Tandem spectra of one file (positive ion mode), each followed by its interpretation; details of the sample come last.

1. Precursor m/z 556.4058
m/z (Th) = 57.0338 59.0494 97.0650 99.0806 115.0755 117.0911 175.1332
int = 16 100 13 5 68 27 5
ion = [C3H5O+] [C3H7O+] [C6H9O+] [C6H11O+] [C6H11O2+] [C6H13O2+] [C9H19O3+]
Call: Ion C27H58NO10+, likely [M+NH4]+ of C27H54O10; structure open. Class: Organooxygen compounds. Estimated probability 0.95. Retention time: 17.8 min.
Candidates for C27H54O10 [M+NH4]+, with the chance of each: 0.11 CC(O)COC(C)COC(C)COC(C)COC(C)COC(C)COC(C)COC(C)COCC1CO1 (in silico); 0.03 CC(CO)OCC(C)OCC(C)OCC(C)OCC(C)OCC(C)OCC(C)OCC(C)OCC1CO1 (in silico); 0.86 something else

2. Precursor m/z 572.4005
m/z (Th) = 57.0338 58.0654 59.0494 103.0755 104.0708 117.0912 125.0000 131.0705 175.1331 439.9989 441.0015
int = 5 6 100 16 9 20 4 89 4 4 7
ion = [C3H5O+] - [C3H7O+] [C5H11O2+] - [C6H13O2+] - [C6H11O3+] [C9H19O3+] - -
Call: Ion C27H58NO11+, likely [M+NH4]+ of C27H54O11; structure open. Estimated probability 0.97. Retention time: 17.8 min.
Candidates for C27H54O11 [M+NH4]+, with the chance of each: 0.10 CC(O)COC(C)COC(C)COC(C)COC(C)COC(C)COC(C)COC(C)COC(C)C(=O)O (in silico); 0.08 CC(O)COC(C)COC(C)COC(C)C(=O)OC(C)COC(C)COC(C)COC(C)COC(C)CO; 0.07 CC(O)COC(C)COC(C)COC(C)COC(C)COC(C)COC(C)COC(C)COCCC(=O)O; 0.75 something else

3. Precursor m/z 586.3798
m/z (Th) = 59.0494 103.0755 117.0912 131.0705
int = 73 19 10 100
ion = [C3H7O+] [C5H11O2+] [C6H13O2+] [C6H11O3+]
Call: Ion C27H56NO12+, likely [M+NH4]+ of C27H52O12; structure open. Estimated probability 0.96. Retention time: 17.9 min.

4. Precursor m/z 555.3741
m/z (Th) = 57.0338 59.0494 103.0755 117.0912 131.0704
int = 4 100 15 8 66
ion = [C3H5O+] [C3H7O+] [C5H11O2+] [C6H13O2+] [C6H11O3+]
Call: Ion formula C27H55O11+; adduct and structure open. Estimated probability 0.96. Retention time: 17.9 min.

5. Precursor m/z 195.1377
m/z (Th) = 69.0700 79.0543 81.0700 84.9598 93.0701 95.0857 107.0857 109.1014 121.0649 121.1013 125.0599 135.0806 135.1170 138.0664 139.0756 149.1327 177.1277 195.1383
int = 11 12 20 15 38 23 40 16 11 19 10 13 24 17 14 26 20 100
ion = [C5H9+ (loss of C7H10O2)] [C6H7+ (loss of C6H12O2)] [C6H9+ (loss of C6H10O2)] - [C7H9+ (loss of C5H10O2)] [C7H11+ (loss of C5H8O2)] [C8H11+ (loss of C4H8O2)] [C8H13+ (loss of C4H6O2)] [C8H9O+ (loss of C4H10O)] [C9H13+ (loss of C3H6O2)] [C7H9O2+ (loss of C5H10)] [C9H11O+ (loss of C3H8O)] [C10H15+ (loss of C2H4O2)] - [C8H11O2+ (loss of C4H8)] [C11H17+ (loss of CH2O2)] [C12H17O+ (loss of H2O)] [C12H19O2+ precursor]
Call: Ion formula C12H19O2+; adduct and structure open. Estimated probability 1.00. Retention time: 18.0 min.

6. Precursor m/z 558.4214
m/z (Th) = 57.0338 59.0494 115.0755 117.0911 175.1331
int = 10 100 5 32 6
ion = [C3H5O+] [C3H7O+] [C6H11O2+] [C6H13O2+] [C9H19O3+]
Call: Best structure, with high confidence: PPG (9), CC(O)COC(C)COC(C)COC(C)COC(C)COC(C)COC(C)COC(C)COC(C)CO (C27H56O10, [M+NH4]+). Class: Organooxygen compounds. Estimated probability 0.97. Retention time: 18.1 min.
Candidates for C27H56O10 [M+NH4]+, with the chance of each: 0.97 PPG (9), CC(O)COC(C)COC(C)COC(C)COC(C)COC(C)COC(C)COC(C)COC(C)CO; 0.03 something else

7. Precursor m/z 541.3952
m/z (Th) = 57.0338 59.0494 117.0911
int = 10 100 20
ion = [C3H5O+] [C3H7O+] [C6H13O2+]
Call: C27H56O10, seen as [M+H]+. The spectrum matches PPG (9), CC(O)COC(C)COC(C)COC(C)COC(C)COC(C)COC(C)COC(C)COC(C)CO (MSI level 2). Compound class: Organic oxygen compounds / Organooxygen compounds. Retention time: 18.1 min.

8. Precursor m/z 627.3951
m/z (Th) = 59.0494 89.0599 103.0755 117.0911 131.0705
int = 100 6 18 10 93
ion = [C3H7O+] [C4H9O2+] [C5H11O2+] [C6H13O2+] [C6H11O3+]
Call: Ion formula C30H59O13+; adduct and structure open. Estimated probability 0.91. Retention time: 18.2 min.

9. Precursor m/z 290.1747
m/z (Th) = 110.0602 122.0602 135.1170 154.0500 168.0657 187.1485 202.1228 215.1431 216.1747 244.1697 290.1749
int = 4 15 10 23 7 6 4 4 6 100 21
ion = [C6H8NO+ (loss of C11H16O2)] [C7H8NO+ (loss of C10H16O2)] [C10H15+ (loss of C7H9NO3)] [C7H8NO3+ (loss of C10H16)] [C8H10NO3+ (loss of C9H14)] [C14H19+ (loss of C3H5NO3)] [C13H16NO+ (loss of C4H8O2)] [C15H19O+ (loss of C2H5NO2)] [C15H22N+ (loss of C2H2O3)] [C16H22NO+ (loss of CH2O2)] [C17H24NO3+ precursor]
Call: Ion formula C17H24NO3+; adduct and structure open. Estimated probability 1.00. Retention time: 18.2 min.

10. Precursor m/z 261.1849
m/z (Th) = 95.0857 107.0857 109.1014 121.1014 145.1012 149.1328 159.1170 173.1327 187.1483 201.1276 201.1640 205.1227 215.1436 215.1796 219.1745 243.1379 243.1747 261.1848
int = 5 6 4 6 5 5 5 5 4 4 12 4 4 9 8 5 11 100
ion = [C7H11+ (loss of C10H14O2)] [C8H11+ (loss of C9H14O2)] [C8H13+ (loss of C9H12O2)] [C9H13+ (loss of C8H12O2)] [C11H13+ (loss of C6H12O2)] [C11H17+ (loss of C6H8O2)] [C12H15+ (loss of C5H10O2)] [C13H17+ (loss of C4H8O2)] [C14H19+ (loss of C3H6O2)] [C14H17O+ (loss of C3H8O)] [C15H21+ (loss of C2H4O2)] [C13H17O2+ (loss of C4H8)] [C15H19O+ (loss of C2H6O)] [C16H23+ (loss of CH2O2)] [C15H23O+ (loss of C2H2O)] - [C17H23O+ (loss of H2O)] [C17H25O2+ precursor]
Call: Ion formula C17H25O2+; adduct and structure open. Estimated probability 0.98. Retention time: 18.2 min.

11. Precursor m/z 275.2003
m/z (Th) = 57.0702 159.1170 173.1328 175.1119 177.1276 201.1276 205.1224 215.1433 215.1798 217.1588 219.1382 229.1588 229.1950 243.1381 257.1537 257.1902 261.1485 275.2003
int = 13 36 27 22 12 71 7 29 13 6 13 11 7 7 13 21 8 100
ion = [C4H9+] [C12H15+ (loss of C6H12O2)] [C13H17+ (loss of C5H10O2)] [C12H15O+ (loss of C6H12O)] [C12H17O+ (loss of C6H10O)] [C14H17O+ (loss of C4H10O)] [C13H17O2+ (loss of C5H10)] [C15H19O+ (loss of C3H8O)] [C16H23+ (loss of C2H4O2)] [C15H21O+ (loss of C3H6O)] [C14H19O2+ (loss of C4H8)] [C16H21O+ (loss of C2H6O)] [C17H25+ (loss of CH2O2)] - - [C18H25O+ (loss of H2O)] - [C18H27O2+ precursor]
Call: Ion formula C18H27O2+; adduct and structure open. Estimated probability 1.00. Retention time: 18.2 min.

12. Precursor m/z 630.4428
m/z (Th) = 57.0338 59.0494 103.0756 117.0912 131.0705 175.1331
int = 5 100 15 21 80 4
ion = [C3H5O+] [C3H7O+] [C5H11O2+] [C6H13O2+] [C6H11O3+] [C9H19O3+]
Call: Ion C30H64NO12+, likely [M+NH4]+ of C30H60O12; structure open. Estimated probability 0.95. Retention time: 18.3 min.
Candidates for C30H60O12 [M+NH4]+, with the chance of each: 0.11 CC(O)COC(C)COC(C)COC(C)COC(C)COC(C)COC(C)COC(C)COC(C)COC(C)C(=O)O (in silico); 0.04 CC(O)COC(C)COC(C)COC(C)COC(C)COC(C)COC(C)COC(C)COC(C)COCCC(=O)O; 0.85 something else

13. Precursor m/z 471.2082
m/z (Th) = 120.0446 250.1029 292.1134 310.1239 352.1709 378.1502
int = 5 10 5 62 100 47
ion = [C7H6NO+] [C17H13FN+] - - - -
Call: Ion C29H28FN2O3+, likely [M+H]+ of C29H27FN2O3; structure open. Class: Pyrroles. Estimated probability 0.98. Retention time: 18.3 min.
Candidates for C29H27FN2O3 [M+H]+, with the chance of each: 0.16 CC(C)c1c(C(=O)Nc2ccccc2)c(-c2ccccc2)c(-c2ccc(F)cc2)n1CCC(=O)O (in silico); 0.84 something else

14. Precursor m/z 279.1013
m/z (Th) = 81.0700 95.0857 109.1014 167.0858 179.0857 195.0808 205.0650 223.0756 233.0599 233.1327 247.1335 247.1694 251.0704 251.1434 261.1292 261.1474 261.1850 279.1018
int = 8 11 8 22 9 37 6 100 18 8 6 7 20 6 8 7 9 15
ion = [C6H9+ (loss of C12H6O3)] - - [C13H11+ (loss of C5H4O3)] [C14H11+ (loss of C4H4O3)] [C14H11O+ (loss of C4H4O2)] [C15H9O+ (loss of C3H6O2)] [C15H11O2+ (loss of C3H4O)] [C16H9O2+ (loss of C2H6O)] - - - [C16H11O3+ (loss of C2H4)] - - - - [C18H15O3+ precursor]
Call: Ion formula C18H15O3+; adduct and structure open. Estimated probability 0.99. Retention time: 18.3 min.

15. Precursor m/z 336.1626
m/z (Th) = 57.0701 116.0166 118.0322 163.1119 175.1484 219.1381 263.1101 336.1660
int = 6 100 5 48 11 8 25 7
ion = [C4H9+] [C4H6NOS+] [C4H8NOS+] [C11H15O+ (loss of C7H11NO2S)] [C13H19+ (loss of C5H7NO3S)] [C14H19O2+ (loss of C4H7NOS)] [C15H19O2S+ (loss of C3H7NO)] [C18H26NO3S+ precursor]
Call: Ion C18H26NO3S+, likely [M+H]+ of C18H25NO3S; structure open. Estimated probability 0.81. Retention time: 18.3 min.

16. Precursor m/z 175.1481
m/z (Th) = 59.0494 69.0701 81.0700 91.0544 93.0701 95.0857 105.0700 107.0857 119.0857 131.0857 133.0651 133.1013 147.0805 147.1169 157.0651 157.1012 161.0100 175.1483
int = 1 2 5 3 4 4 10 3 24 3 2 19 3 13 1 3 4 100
ion = - [C5H9+ (loss of C8H10)] [C6H9+ (loss of C7H10)] [C7H7+ (loss of C6H12)] [C7H9+ (loss of C6H10)] [C7H11+ (loss of C6H8)] [C8H9+ (loss of C5H10)] [C8H11+ (loss of C5H8)] [C9H11+ (loss of C4H8)] [C10H11+ (loss of C3H8)] - [C10H13+ (loss of C3H6)] - [C11H15+ (loss of C2H4)] - - - [C13H19+ precursor]
Call: Ion formula C13H19+; adduct and structure open. Estimated probability 1.00. Retention time: 18.4 min.
Candidates for C13H20O [M+H-H2O]+, with the chance of each: 0.12 2,5,5-trimethyl-1,3,6,7-tetrahydronaphthalen-2-ol, CC1(O)CC=C2C(=CCCC2(C)C)C1; 0.03 CC1=CC2=CC(O)CC(C)(C)C2CC1 (in silico); 0.85 something else

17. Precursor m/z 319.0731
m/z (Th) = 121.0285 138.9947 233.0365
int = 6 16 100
ion = [C7H5O2+ (loss of C10H11ClO2)] [C7H4ClO+ (piece *C(=O)c1ccc(Cl)cc1)] [C13H10ClO2+ (piece *Oc1ccc(C(=O)c2ccc(Cl)cc2)cc1)]
Call: Best structure, with high confidence: Fenofibric acid, CC(C)(Oc1ccc(C(=O)c2ccc(Cl)cc2)cc1)C(=O)O (C17H15ClO4, [M+H]+). Class: Benzene and substituted derivatives. Estimated probability 0.95. Retention time: 18.4 min.
Candidates for C17H15ClO4 [M+H]+, with the chance of each: 0.95 Fenofibric acid, CC(C)(Oc1ccc(C(=O)c2ccc(Cl)cc2)cc1)C(=O)O; 0.05 something else

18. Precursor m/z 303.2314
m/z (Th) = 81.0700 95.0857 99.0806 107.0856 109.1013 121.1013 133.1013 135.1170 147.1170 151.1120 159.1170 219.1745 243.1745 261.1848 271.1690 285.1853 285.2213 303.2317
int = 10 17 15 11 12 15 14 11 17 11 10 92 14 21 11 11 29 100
ion = [C6H9+] [C7H11+] [C6H11O+] [C8H11+ (loss of C12H20O2)] [C8H13+ (loss of C12H18O2)] [C9H13+ (loss of C11H18O2)] [C10H13+ (loss of C10H18O2)] [C10H15+ (loss of C10H16O2)] [C11H15+ (loss of C9H16O2)] [C10H15O+ (loss of C10H16O)] [C12H15+ (loss of C8H16O2)] [C15H23O+ (loss of C5H8O)] [C17H23O+ (loss of C3H8O)] [C17H25O2+ (loss of C3H6)] - - [C20H29O+ (loss of H2O)] [C20H31O2+ precursor]
Call: Ion formula C20H31O2+; adduct and structure open. Estimated probability 1.00. Retention time: 18.4 min.

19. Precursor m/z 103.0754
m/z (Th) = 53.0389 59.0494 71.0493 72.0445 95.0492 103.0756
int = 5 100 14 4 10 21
ion = [C4H5+ (loss of CH6O2)] [C3H7O+ (loss of C2H4O)] [C4H7O+ (loss of CH4O)] - - [C5H11O2+ precursor]
Call: Ion formula C5H11O2+; adduct and structure open. Estimated probability 1.00. Retention time: 18.5 min.
Candidates, with the chance of each: 0.06 2-(2-Methoxyethoxy)ethanol, COCCOCCO as [M+H-H2O]+; 0.05 2,4-Dimethyl-1,3-dioxolane, CC1COC(C)O1 as [M+H]+; 0.89 something else

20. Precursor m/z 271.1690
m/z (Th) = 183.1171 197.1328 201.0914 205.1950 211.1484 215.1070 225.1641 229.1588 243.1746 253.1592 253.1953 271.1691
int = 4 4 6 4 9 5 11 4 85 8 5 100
ion = [C14H15+ (loss of C4H8O2)] [C15H17+ (loss of C3H6O2)] [C13H13O2+ (loss of C5H10)] - [C16H19+ (loss of C2H4O2)] [C14H15O2+ (loss of C4H8)] [C17H21+ (loss of CH2O2)] [C16H21O+ (loss of C2H2O)] [C17H23O+ (loss of CO)] [C18H21O+ (loss of H2O)] - [C18H23O2+ precursor]
Call: Ion formula C18H23O2+; adduct and structure open. Estimated probability 0.99. Retention time: 18.5 min.

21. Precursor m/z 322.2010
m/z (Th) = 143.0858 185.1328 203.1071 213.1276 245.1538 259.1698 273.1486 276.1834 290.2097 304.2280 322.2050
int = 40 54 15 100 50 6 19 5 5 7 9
ion = [C11H11+ (loss of C7H17NO4)] [C14H17+ (loss of C4H11NO4)] [C13H15O2+ (loss of C5H13NO2)] [C15H17O+ (loss of C3H11NO3)] [C16H21O2+ (loss of C2H7NO2)] [C17H23O2+ (loss of CH5NO2)] [C17H21O3+ (loss of CH7NO)] - - - [C18H28NO4+ precursor]
Call: Ion C18H28NO4+, likely [M+NH4]+ of C18H24O4; structure open. Estimated probability 0.98. Retention time: 18.5 min.

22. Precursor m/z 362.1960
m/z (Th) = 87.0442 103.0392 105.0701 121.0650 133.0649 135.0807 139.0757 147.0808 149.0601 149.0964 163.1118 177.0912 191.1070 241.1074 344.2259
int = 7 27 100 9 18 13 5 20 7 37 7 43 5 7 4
ion = [C4H7O2+] [C4H7O3+] [C8H9+] [C8H9O+] [C9H9O+] [C9H11O+] [C8H11O2+] [C10H11O+] [C9H9O2+] [C10H13O+] [C11H15O+ (loss of C9H13NO4)] [C11H13O2+ (loss of C9H15NO3)] [C12H15O2+ (loss of C8H13NO3)] [C12H17O5+ (loss of C8H11N)] -
Call: Ion formula C20H28NO5+; adduct and structure open. Estimated probability 0.99. Retention time: 18.5 min.

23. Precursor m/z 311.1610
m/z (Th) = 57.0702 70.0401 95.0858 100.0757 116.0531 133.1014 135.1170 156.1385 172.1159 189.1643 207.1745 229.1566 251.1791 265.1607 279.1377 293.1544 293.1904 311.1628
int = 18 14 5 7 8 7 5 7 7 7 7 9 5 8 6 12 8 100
ion = [C4H9+] - [C7H11+] - - [C10H13+ (loss of C8H11NaO3)] [C10H15+ (loss of C8H9NaO3)] - - [C14H21+ (loss of C4H3NaO3)] [C14H23O+ (loss of C4HNaO2)] [C14H22NaO+ (loss of C4H2O2)] - - - - - [C18H24NaO3+ precursor]
Call: Ion formula C18H24NaO3+; adduct and structure open. Another ion of the same compound would help confirm this. Estimated probability 0.93. Retention time: 18.6 min.

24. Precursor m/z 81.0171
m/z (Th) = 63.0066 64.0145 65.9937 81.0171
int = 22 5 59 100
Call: Not annotated. Retention time: 18.6 min.

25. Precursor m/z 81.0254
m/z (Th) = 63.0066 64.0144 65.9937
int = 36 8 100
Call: No confident match or formula. Retention time: 18.6 min.

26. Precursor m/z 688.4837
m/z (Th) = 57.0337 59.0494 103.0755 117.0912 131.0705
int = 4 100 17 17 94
ion = [C3H5O+] [C3H7O+] [C5H11O2+] [C6H13O2+] [C6H11O3+]
Call: Ion C33H70NO13+, likely [M+NH4]+ of C33H66O13; structure open. Class: Organooxygen compounds. Estimated probability 0.96. Retention time: 18.7 min.
Candidates for C33H66O13 [M+NH4]+, with the chance of each: 0.10 CC(O)COC(C)COC(C)COC(C)COC(C)COC(C)COC(C)COC(C)COC(C)COC(C)COC(C)C(=O)O (in silico); 0.08 CC(O)COC(C)COC(C)COC(C)COC(C)COC(C)COC(C)COC(C)COC(C)COC(C)COCCC(=O)O; 0.82 something else

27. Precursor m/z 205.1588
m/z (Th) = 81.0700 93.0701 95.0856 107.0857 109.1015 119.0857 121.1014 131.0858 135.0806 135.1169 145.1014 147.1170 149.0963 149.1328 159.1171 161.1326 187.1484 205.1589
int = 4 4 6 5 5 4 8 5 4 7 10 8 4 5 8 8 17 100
ion = [C6H9+ (loss of C8H12O)] [C7H9+ (loss of C7H12O)] [C7H11+ (loss of C7H10O)] [C8H11+ (loss of C6H10O)] [C8H13+ (loss of C6H8O)] [C9H11+ (loss of C5H10O)] [C9H13+ (loss of C5H8O)] [C10H11+ (loss of C4H10O)] [C9H11O+ (loss of C5H10)] [C10H15+ (loss of C4H6O)] [C11H13+ (loss of C3H8O)] [C11H15+ (loss of C3H6O)] [C10H13O+ (loss of C4H8)] [C11H17+ (loss of C3H4O)] [C12H15+ (loss of C2H6O)] [C12H17+ (loss of C2H4O)] [C14H19+ (loss of H2O)] [C14H21O+ precursor]
Call: Level 3: related to the [M+H-2H2O]+ ion of 5-hydroxyculmorin, CC1(C)C(O)CCC2(C)C3C(O)CC2(C)C(O)C31, with -CH2 (-14.0157 Da). Ion formula C14H21O+. The link is tentative. Retention time: 18.7 min.

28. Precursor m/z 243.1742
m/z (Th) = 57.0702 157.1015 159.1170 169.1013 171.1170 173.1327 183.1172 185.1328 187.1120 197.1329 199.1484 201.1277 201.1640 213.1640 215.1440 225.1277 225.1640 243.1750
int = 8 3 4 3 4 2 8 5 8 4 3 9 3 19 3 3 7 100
ion = [C4H9+ (loss of C13H14O)] [C12H13+ (loss of C5H10O)] [C12H15+ (loss of C5H8O)] [C13H13+ (loss of C4H10O)] [C13H15+ (loss of C4H8O)] [C13H17+ (loss of C4H6O)] [C14H15+ (loss of C3H8O)] [C14H17+ (loss of C3H6O)] [C13H15O+ (loss of C4H8)] [C15H17+ (loss of C2H6O)] [C15H19+ (loss of C2H4O)] [C14H17O+ (loss of C3H6)] [C15H21+ (loss of C2H2O)] [C16H21+ (loss of CH2O)] [C15H19O+ (loss of C2H4)] - [C17H21+ (loss of H2O)] [C17H23O+ precursor]
Call: Ion formula C17H23O+; adduct and structure open. Estimated probability 1.00. Retention time: 18.7 min.

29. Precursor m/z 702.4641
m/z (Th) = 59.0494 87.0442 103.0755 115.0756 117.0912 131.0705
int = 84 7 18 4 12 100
ion = [C3H7O+] [C4H7O2+] [C5H11O2+] [C6H11O2+] [C6H13O2+] [C6H11O3+]
Call: Ion C33H68NO14+, likely [M+NH4]+ of C33H64O14; structure open. Class: Carboxylic acids and derivatives. Estimated probability 0.91. Retention time: 18.7 min.

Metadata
Acquired on: Q Exactive HF
Material: river surface water
Extract: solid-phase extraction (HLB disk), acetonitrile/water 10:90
Method: LC-HRMS Q Exactive HF, positive mode
Setting: river, Luxembourg monitoring
Study: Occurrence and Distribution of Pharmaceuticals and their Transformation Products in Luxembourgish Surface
